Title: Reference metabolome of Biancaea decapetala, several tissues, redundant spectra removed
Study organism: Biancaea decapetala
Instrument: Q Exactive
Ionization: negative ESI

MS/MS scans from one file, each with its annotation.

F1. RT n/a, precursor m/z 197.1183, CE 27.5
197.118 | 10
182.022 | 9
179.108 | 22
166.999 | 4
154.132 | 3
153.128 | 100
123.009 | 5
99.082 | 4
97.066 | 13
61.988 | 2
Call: Ion formula C11H17O3-; adduct and structure open. Confidence 1.00.
Peak assignments: 197.118: precursor; 179.108: C11H15O2- loss of H2O; 153.128: C10H17O- loss of CO2; 99.082: C6H11O- loss of C5H6O2; 97.066: C6H9O-

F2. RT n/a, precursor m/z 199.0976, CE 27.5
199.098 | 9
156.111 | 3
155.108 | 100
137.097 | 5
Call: C10H15O4-; most likely C10H16O4 as [M-H]-. No structure assigned. Confidence 1.00.
Peak assignments: 199.098: precursor; 155.108: C9H15O2- loss of CO2; 137.097: C9H13O- loss of CH2O3
Structure candidates for C10H16O4 [M-H]-, most likely first: 11% 2,7-dimethyloct-4-enedioic acid, CC(CC=CCC(C)C(=O)O)C(=O)O; 7% 2,6R-Dimethyl-2E-octen-1,8-dioic acid, CC(=CCCC(C)CC(=O)O)C(=O)O; 82% not listed

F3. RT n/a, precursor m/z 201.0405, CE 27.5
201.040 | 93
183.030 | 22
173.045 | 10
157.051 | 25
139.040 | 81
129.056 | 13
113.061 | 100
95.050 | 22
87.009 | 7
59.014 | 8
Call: C8H9O6-; most likely C8H10O6 as [M-H]-. No structure assigned. Confidence 0.96.
Peak assignments: 201.040: precursor; 183.030: C8H7O5- loss of H2O; 173.045: C7H9O5- loss of CO; 157.051: C7H9O4- loss of CO2; 139.040: C7H7O3- loss of CH2O3; 129.056: C6H9O3- loss of C2O3; 113.061: C6H9O2- loss of C2O4; 95.050: C6H7O-; 87.009: C3H3O3-; 59.014: C2H3O2-

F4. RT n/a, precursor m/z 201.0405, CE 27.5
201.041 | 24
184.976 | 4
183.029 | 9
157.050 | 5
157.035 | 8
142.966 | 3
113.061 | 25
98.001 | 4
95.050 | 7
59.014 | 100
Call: C8H9O6-; most likely C8H10O6 as [M-H]-. No structure assigned. Confidence 0.89.
Peak assignments: 201.041: precursor; 183.029: C8H7O5- loss of H2O; 157.050: C7H9O4- loss of CO2; 113.061: C6H9O2- loss of C2O4; 95.050: C6H7O-; 59.014: C2H3O2-

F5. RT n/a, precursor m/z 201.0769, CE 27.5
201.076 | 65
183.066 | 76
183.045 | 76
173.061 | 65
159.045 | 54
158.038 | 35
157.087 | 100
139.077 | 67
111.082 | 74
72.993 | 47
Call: Ion formula C9H13O5-; adduct and structure open. Confidence 0.98.
Peak assignments: 201.076: precursor; 183.066: C9H11O4- loss of H2O; 157.087: C8H13O3- loss of CO2; 139.077: C8H11O2- loss of CH2O3; 111.082: C7H11O- loss of C2H2O4; 72.993: C2HO3-

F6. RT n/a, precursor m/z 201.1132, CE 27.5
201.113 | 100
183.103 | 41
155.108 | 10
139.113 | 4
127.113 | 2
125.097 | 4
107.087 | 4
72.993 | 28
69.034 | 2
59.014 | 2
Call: Ion formula C10H17O4-; adduct and structure open. Confidence 1.00.
Peak assignments: 201.113: precursor; 183.103: C10H15O3- loss of H2O; 155.108: C9H15O2- loss of CH2O2; 139.113: C9H15O- loss of CH2O3; 127.113: C8H15O- loss of C2H2O3; 125.097: C8H13O- loss of C2H4O3; 107.087: C8H11- loss of C2H6O4; 72.993: C2HO3-; 69.034: C4H5O-; 59.014: C2H3O2-

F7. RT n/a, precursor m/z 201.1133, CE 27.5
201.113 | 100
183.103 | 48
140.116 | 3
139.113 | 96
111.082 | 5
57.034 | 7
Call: Level 2: Sebacic acid | C10H18O4 | [M-H]- | O=C(O)CCCCCCCCC(=O)O. Class: Lipids and lipid-like molecules > Fatty Acyls.
Peak assignments: 201.113: precursor; 183.103: C10H15O3- loss of H2O; 139.113: C9H15O- loss of CH2O3; 111.082: C7H11O- loss of C3H6O3; 57.034: C3H5O-

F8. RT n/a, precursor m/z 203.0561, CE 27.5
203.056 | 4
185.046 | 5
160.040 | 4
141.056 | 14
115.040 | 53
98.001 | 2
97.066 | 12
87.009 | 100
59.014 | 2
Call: Ion formula C8H11O6-; adduct and structure open. Confidence 1.00.
Peak assignments: 203.056: precursor; 185.046: C8H9O5- loss of H2O; 141.056: C7H9O3- loss of CH2O3; 115.040: C5H7O3- loss of C3H4O3; 97.066: C6H9O-; 87.009: C3H3O3-

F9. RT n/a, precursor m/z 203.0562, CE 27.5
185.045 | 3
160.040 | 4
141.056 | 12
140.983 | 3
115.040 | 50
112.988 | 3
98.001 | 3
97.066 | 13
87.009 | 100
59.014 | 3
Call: Ion formula C8H11O6-; adduct and structure open. Confidence 1.00.
Peak assignments: 141.056: C7H9O3- loss of CH2O3; 115.040: C5H7O3- loss of C3H4O3; 97.066: C6H9O-; 87.009: C3H3O3-

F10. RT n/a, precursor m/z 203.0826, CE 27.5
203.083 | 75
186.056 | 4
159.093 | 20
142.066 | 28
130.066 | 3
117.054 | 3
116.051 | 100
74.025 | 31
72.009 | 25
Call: [M-H]- of Tryptophan (C11H12N2O2); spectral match. NC(Cc1c[nH]c2ccccc12)C(=O)O. Class: Organoheterocyclic compounds > Indoles and derivatives.
Peak assignments: 203.083: precursor; 186.056: C11H8NO2- loss of NH3; 159.093: C10H11N2- loss of CO2; 142.066: C10H8N- loss of CH3NO2; 130.066: C9H8N- loss of C2H3NO2; 116.051: C8H6N- loss of C3H5NO2; 74.025: C2H4NO2- glycinate; 72.009: C2H2NO2-

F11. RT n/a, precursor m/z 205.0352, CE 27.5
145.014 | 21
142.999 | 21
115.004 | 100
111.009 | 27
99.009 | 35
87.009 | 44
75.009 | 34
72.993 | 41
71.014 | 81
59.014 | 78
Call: Ion formula C7H9O7-; adduct and structure open. Confidence 1.00.
Peak assignments: 145.014: C5H5O5- loss of C2H4O2; 142.999: C5H3O5- loss of C2H6O2; 115.004: C4H3O4- loss of C3H6O3; 111.009: C5H3O3- loss of C2H6O4; 99.009: C4H3O3-; 87.009: C3H3O3-; 75.009: C2H3O3-; 72.993: C2HO3-; 71.014: C3H3O2-; 59.014: C2H3O2-

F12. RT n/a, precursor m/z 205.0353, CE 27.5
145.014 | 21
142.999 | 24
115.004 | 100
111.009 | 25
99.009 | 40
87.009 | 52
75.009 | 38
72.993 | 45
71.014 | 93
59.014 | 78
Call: Ion formula C7H9O7-; adduct and structure open. Confidence 1.00.
Peak assignments: 145.014: C5H5O5- loss of C2H4O2; 142.999: C5H3O5- loss of C2H6O2; 115.004: C4H3O4- loss of C3H6O3; 111.009: C5H3O3- loss of C2H6O4; 99.009: C4H3O3-; 87.009: C3H3O3-; 75.009: C2H3O3-; 72.993: C2HO3-; 71.014: C3H3O2-; 59.014: C2H3O2-

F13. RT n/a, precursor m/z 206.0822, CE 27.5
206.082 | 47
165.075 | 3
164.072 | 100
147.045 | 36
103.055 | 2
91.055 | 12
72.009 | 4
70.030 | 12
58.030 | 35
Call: Level 2: N-acetylphenylalanine | C11H13NO3 | [M-H]- | CC(=O)NC(Cc1ccccc1)C(=O)O. Belongs to Organic acids and derivatives > Carboxylic acids and derivatives.
Peak assignments: 206.082: precursor; 164.072: C9H10NO2- loss of C2H2O; 147.045: C9H7O2- loss of C2H5NO; 91.055: C7H7-; 72.009: C2H2NO2-; 70.030: C3H4NO-; 58.030: C2H4NO-

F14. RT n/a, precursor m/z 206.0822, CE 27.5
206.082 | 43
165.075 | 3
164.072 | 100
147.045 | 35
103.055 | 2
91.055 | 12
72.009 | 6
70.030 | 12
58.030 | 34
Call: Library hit: N-acetylphenylalanine; C11H13NO3; [M-H]-; CC(=O)NC(Cc1ccccc1)C(=O)O. Stereochemistry is not determined. Compound class: Organic acids and derivatives > Carboxylic acids and derivatives.
Peak assignments: 206.082: precursor; 164.072: C9H10NO2- loss of C2H2O; 147.045: C9H7O2- loss of C2H5NO; 91.055: C7H7-; 72.009: C2H2NO2-; 70.030: C3H4NO-; 58.030: C2H4NO-

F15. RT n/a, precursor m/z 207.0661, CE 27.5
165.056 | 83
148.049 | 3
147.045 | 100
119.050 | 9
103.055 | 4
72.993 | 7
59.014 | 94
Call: Ion formula C11H11O4-; adduct and structure open. Confidence 1.00.
Peak assignments: 165.056: C9H9O3- loss of C2H2O; 147.045: C9H7O2- loss of C2H4O2; 119.050: C8H7O- loss of C3H4O3; 103.055: C8H7-; 72.993: C2HO3-; 59.014: C2H3O2-

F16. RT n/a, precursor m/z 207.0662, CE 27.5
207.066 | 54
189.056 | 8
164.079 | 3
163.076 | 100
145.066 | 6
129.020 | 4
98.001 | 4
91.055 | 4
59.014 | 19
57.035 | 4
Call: C11H11O4-; most likely C11H12O4 as [M-H]-. No structure assigned. Confidence 0.98.
Peak assignments: 207.066: precursor; 189.056: C11H9O3- loss of H2O; 163.076: C10H11O2- loss of CO2; 145.066: C10H9O- loss of CH2O3; 91.055: C7H7-; 59.014: C2H3O2-
Structure candidates for C11H12O4 [M-H]-, most likely first: 15% Benzylsuccinic acid, O=C(O)CC(Cc1ccccc1)C(=O)O; 85% not listed

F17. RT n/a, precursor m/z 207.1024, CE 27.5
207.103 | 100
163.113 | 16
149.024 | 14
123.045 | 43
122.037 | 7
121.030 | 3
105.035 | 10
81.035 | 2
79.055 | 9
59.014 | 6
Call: Ion formula C12H15O3-; adduct and structure open. Confidence 1.00.
Peak assignments: 207.103: precursor; 163.113: C11H15O- loss of CO2; 149.024: C8H5O3- loss of C4H10; 123.045: C7H7O2- loss of C5H8O; 122.037: C7H6O2-•; 121.030: C7H5O2- loss of C5H10O; 105.035: C7H5O-; 81.035: C5H5O-; 79.055: C6H7-; 59.014: C2H3O2-

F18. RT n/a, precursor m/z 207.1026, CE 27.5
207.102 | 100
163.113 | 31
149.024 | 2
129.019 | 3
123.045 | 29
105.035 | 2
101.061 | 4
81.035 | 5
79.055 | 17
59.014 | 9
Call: Ion formula C12H15O3-; adduct and structure open. Confidence 1.00.
Peak assignments: 207.102: precursor; 163.113: C11H15O- loss of CO2; 149.024: C8H5O3- loss of C4H10; 123.045: C7H7O2- loss of C5H8O; 105.035: C7H5O-; 101.061: C5H9O2-; 81.035: C5H5O-; 79.055: C6H7-; 59.014: C2H3O2-

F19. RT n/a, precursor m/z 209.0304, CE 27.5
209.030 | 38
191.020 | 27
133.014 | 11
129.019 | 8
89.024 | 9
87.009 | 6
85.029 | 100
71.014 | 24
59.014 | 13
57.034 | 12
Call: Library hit: Mucic acid; C6H10O8; [M-H]-; O=C(O)C(O)C(O)C(O)C(O)C(=O)O. Compound class: Organic oxygen compounds > Organooxygen compounds.
Peak assignments: 209.030: precursor; 191.020: C6H7O7- loss of H2O; 133.014: C4H5O5- loss of C2H4O3; 129.019: C5H5O4- loss of CH4O4; 89.024: C3H5O3-; 87.009: C3H3O3-; 85.029: C4H5O2-; 71.014: C3H3O2-; 59.014: C2H3O2- acetate or sugar cross-ring ion; 57.034: C3H5O-

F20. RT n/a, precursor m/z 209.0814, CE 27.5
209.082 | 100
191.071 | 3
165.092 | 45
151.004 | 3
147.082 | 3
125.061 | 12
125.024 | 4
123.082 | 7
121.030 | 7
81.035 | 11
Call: C11H13O4-; most likely C11H14O4 as [M-H]-. No structure assigned. Class: Organooxygen compounds. Confidence 1.00.
Peak assignments: 209.082: precursor; 191.071: C11H11O3- loss of H2O; 165.092: C10H13O2- loss of CO2; 147.082: C10H11O- loss of CH2O3; 125.061: C7H9O2- loss of C4H4O2; 125.024: C6H5O3- loss of C5H8O; 123.082: C8H11O- loss of C3H2O3; 121.030: C7H5O2- loss of C4H8O2; 81.035: C5H5O-
Structure candidates for C11H14O4 [M-H]-, most likely first: 38% 1-(2,4,6-trihydroxyphenyl)pentan-1-one, CCCCC(=O)c1c(O)cc(O)cc1O; 16% 2-methylbutanoyl phloroglucinol, CCC(C)C(=O)c1c(O)cc(O)cc1O; 11% phlorisovalerophenone, CC(C)CC(=O)c1c(O)cc(O)cc1O; 35% not listed

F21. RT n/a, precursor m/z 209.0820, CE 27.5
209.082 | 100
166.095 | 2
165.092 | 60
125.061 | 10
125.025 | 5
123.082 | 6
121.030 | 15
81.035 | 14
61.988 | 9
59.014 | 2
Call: Ion formula C11H13O4-; adduct and structure open. Class: Organooxygen compounds. Confidence 1.00.
Peak assignments: 209.082: precursor; 165.092: C10H13O2- loss of CO2; 125.061: C7H9O2- loss of C4H4O2; 125.025: C6H5O3- loss of C5H8O; 123.082: C8H11O- loss of C3H2O3; 121.030: C7H5O2- loss of C4H8O2; 81.035: C5H5O-

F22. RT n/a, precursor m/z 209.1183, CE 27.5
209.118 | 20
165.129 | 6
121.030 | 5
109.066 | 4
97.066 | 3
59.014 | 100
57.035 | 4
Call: Putatively Jasmonic acid (C12H18O3, [M-H]-): CCC=CCC1C(=O)CCC1CC(=O)O. Class: Lipids and lipid-like molecules > Fatty Acyls.
Peak assignments: 209.118: precursor; 165.129: C11H17O- loss of CO2; 109.066: C7H9O-; 97.066: C6H9O-; 59.014: C2H3O2- acetate or sugar cross-ring ion; 57.035: C3H5O-

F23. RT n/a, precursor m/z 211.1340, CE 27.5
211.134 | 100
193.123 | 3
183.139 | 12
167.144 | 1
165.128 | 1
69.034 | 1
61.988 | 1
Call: Ion formula C12H19O3-; adduct and structure open. Class: Fatty Acyls. Confidence 1.00.
Peak assignments: 211.134: precursor; 193.123: C12H17O2- loss of H2O; 183.139: C11H19O2- loss of CO; 167.144: C11H19O- loss of CO2; 165.128: C11H17O- loss of CH2O2; 69.034: C4H5O-

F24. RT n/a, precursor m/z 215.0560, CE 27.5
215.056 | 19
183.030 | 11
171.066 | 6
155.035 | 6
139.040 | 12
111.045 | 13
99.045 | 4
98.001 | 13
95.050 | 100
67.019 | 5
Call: C9H11O6-; most likely C9H12O6 as [M-H]-. No structure assigned. Confidence 0.99.
Peak assignments: 215.056: precursor; 183.030: C8H7O5- loss of CH4O; 171.066: C8H11O4- loss of CO2; 155.035: C7H7O4- loss of C2H4O2; 139.040: C7H7O3- loss of C2H4O3; 111.045: C6H7O2-; 99.045: C5H7O2-; 98.001: C4H2O3-•; 95.050: C6H7O-; 67.019: C4H3O-
Structure candidates for C9H12O6 [M-H]-, most likely first: 7% 4-methoxycarbonylcyclopentane-1,3-dicarboxylic acid, COC(=O)C1CC(C(=O)O)CC1C(=O)O; 3% 4-methoxycarbonylcyclopentane-1,2-dicarboxylic acid, COC(=O)C1CC(C(=O)O)C(C(=O)O)C1; 90% not listed

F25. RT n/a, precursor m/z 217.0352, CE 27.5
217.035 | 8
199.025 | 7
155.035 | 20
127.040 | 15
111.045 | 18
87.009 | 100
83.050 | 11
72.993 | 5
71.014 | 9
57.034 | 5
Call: C8H9O7-; most likely C8H10O7 as [M-H]-. No structure assigned. Confidence 0.94.
Peak assignments: 217.035: precursor; 199.025: C8H7O6- loss of H2O; 155.035: C7H7O4- loss of CH2O3; 127.040: C6H7O3- loss of C2H2O4; 111.045: C6H7O2-; 87.009: C3H3O3-; 83.050: C5H7O-; 72.993: C2HO3-; 71.014: C3H3O2-; 57.034: C3H5O-

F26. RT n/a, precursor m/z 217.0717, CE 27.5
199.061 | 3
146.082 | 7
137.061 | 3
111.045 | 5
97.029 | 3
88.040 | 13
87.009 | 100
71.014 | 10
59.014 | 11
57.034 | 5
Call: C9H13O6-; most likely C9H14O6 as [M-H]-. No structure assigned. Confidence 0.99.
Peak assignments: 111.045: C6H7O2-; 87.009: C3H3O3-; 71.014: C3H3O2-; 59.014: C2H3O2-; 57.034: C3H5O-
Structure candidates for C9H14O6 [M-H]-, most likely first: 5% CC1(C)OCC(C(O)CC(=O)C(=O)O)O1; 3% CC1(C)C(=O)C(O)C(O)CC1(O)C(=O)O; 3% 3-(4,5-dihydroxy-3-methyloxan-2-yl)-2-oxopropanoic acid, CC1C(CC(=O)C(=O)O)OCC(O)C1O; 89% not listed

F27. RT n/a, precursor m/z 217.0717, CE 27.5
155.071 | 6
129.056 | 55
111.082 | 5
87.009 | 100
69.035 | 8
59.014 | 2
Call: Ion formula C9H13O6-; adduct and structure open. Confidence 1.00.
Peak assignments: 155.071: C8H11O3- loss of CH2O3; 129.056: C6H9O3- loss of C3H4O3; 111.082: C7H11O-; 87.009: C3H3O3-; 69.035: C4H5O-

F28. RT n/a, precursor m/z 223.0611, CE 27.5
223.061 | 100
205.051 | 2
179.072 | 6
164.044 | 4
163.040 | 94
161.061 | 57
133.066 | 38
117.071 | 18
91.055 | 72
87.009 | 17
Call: Ion formula C11H11O5-; adduct and structure open. Confidence 1.00.
Peak assignments: 223.061: precursor; 179.072: C10H11O3- loss of CO2; 163.040: C9H7O3- loss of C2H4O2; 161.061: C10H9O2- loss of CH2O3; 133.066: C9H9O- loss of C2H2O4; 117.071: C9H9-; 91.055: C7H7-; 87.009: C3H3O3-

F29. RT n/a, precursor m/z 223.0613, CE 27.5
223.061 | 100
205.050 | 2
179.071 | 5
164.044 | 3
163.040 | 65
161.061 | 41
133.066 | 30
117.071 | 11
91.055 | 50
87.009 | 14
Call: Ion formula C11H11O5-; adduct and structure open. Confidence 1.00.
Peak assignments: 223.061: precursor; 179.071: C10H11O3- loss of CO2; 163.040: C9H7O3- loss of C2H4O2; 161.061: C10H9O2- loss of CH2O3; 133.066: C9H9O- loss of C2H2O4; 117.071: C9H9-; 91.055: C7H7-; 87.009: C3H3O3-

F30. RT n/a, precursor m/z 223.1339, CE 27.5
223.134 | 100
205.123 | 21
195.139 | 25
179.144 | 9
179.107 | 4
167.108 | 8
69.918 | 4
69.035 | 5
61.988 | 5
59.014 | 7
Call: Ion formula C13H19O3-; adduct and structure open. Class: Fatty Acyls. Confidence 1.00.
Peak assignments: 223.134: precursor; 205.123: C13H17O2- loss of H2O; 195.139: C12H19O2- loss of CO; 179.144: C12H19O- loss of CO2; 179.107: C11H15O2- loss of C2H4O; 167.108: C10H15O2- loss of C3H4O; 69.035: C4H5O-; 59.014: C2H3O2-

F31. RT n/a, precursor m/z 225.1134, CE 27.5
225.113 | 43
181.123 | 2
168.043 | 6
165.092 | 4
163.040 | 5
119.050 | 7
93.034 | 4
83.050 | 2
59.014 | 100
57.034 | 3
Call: Ion formula C12H17O4-; adduct and structure open. Confidence 1.00.
Peak assignments: 225.113: precursor; 163.040: C9H7O3- loss of C3H10O; 119.050: C8H7O-; 93.034: C6H5O-; 59.014: C2H3O2-

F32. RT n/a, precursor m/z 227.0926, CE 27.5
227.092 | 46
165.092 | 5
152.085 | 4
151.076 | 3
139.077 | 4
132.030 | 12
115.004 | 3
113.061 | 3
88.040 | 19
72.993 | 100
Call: C11H15O5-; most likely C11H16O5 as [M-H]-. No structure assigned. Confidence 0.97.
Peak assignments: 227.092: precursor; 165.092: C10H13O2- loss of CH2O3; 72.993: C2HO3-
Structure candidates for C11H16O5 [M-H]-, most likely first: 15% CC1=CC(=O)CC(C)(C)C1(O)C(O)C(=O)O (in silico); 85% not listed

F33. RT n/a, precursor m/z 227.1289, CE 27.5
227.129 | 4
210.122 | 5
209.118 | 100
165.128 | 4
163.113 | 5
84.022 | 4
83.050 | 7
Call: C12H19O4-; most likely C12H20O4 as [M-H]-. No structure assigned. Confidence 0.99.
Peak assignments: 227.129: precursor; 209.118: C12H17O3- loss of H2O; 163.113: C11H15O- loss of CH2O2 + H2O; 83.050: C5H7O-

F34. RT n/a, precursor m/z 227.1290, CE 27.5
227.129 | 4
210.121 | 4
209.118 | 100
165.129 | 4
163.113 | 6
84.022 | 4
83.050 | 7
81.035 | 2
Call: C12H19O4-; most likely C12H20O4 as [M-H]-. No structure assigned. Confidence 0.99.
Peak assignments: 227.129: precursor; 209.118: C12H17O3- loss of H2O; 165.129: C11H17O- loss of CH2O3; 163.113: C11H15O- loss of CH2O2 + H2O; 83.050: C5H7O-

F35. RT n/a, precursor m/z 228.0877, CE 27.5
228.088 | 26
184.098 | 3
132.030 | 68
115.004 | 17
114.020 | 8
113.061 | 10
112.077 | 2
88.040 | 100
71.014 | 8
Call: C10H14NO5-; most likely C10H15NO5 as [M-H]-. No structure assigned. Class: Carboxylic acids and derivatives. Confidence 1.00.
Peak assignments: 228.088: precursor; 132.030: C4H6NO4- loss of C6H8O; 115.004: C4H3O4-; 114.020: C4H4NO3-; 113.061: C6H9O2-; 88.040: C3H6NO2-; 71.014: C3H3O2-
Structure candidates for C10H15NO5 [M-H]-, most likely first: 16% CCC=CCC(=O)NC(CC(=O)O)C(=O)O (in silico); 4% CC(C)=CCC(=O)NC(CC(=O)O)C(=O)O (in silico); 80% not listed

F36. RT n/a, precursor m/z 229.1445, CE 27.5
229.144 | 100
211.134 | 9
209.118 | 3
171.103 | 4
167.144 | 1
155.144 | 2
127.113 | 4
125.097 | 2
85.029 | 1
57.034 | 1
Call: Ion formula C12H21O4-; adduct and structure open. Confidence 1.00.
Peak assignments: 229.144: precursor; 211.134: C12H19O3- loss of H2O; 171.103: C9H15O3- loss of C3H6O; 167.144: C11H19O- loss of CH2O3; 155.144: C10H19O- loss of C2H2O3; 127.113: C8H15O-; 125.097: C8H13O-; 85.029: C4H5O2-; 57.034: C3H5O-

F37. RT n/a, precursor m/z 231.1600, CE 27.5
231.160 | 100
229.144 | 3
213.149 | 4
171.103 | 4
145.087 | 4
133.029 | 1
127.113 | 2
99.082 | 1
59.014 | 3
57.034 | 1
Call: C12H23O4-; most likely C12H24O4 as [M-H]-. No structure assigned. Confidence 0.95.
Peak assignments: 231.160: precursor; 213.149: C12H21O3- loss of H2O; 171.103: C9H15O3- loss of C3H8O; 145.087: C7H13O3- loss of C5H10O; 127.113: C8H15O-; 99.082: C6H11O-; 59.014: C2H3O2-; 57.034: C3H5O-
Structure candidates for C12H24O4 [M-H]-, most likely first: 22% 9,10-dihydroxydodecanoic acid, CCC(O)C(O)CCCCCCCC(=O)O; 13% O=C(O)CCCCCCCC(O)CCCO (in silico); 8% 9,11-dihydroxydodecanoic acid, CC(O)CC(O)CCCCCCCC(=O)O; 57% not listed

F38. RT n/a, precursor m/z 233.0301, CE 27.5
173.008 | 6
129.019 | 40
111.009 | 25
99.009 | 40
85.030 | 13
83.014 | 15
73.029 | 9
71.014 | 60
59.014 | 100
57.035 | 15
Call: C8H9O8-; most likely C8H10O8 as [M-H]-. No structure assigned. Confidence 0.97.
Peak assignments: 129.019: C5H5O4-; 111.009: C5H3O3-; 99.009: C4H3O3-; 85.030: C4H5O2-; 83.014: C4H3O2-; 73.029: C3H5O2-; 71.014: C3H3O2-; 59.014: C2H3O2-; 57.035: C3H5O-
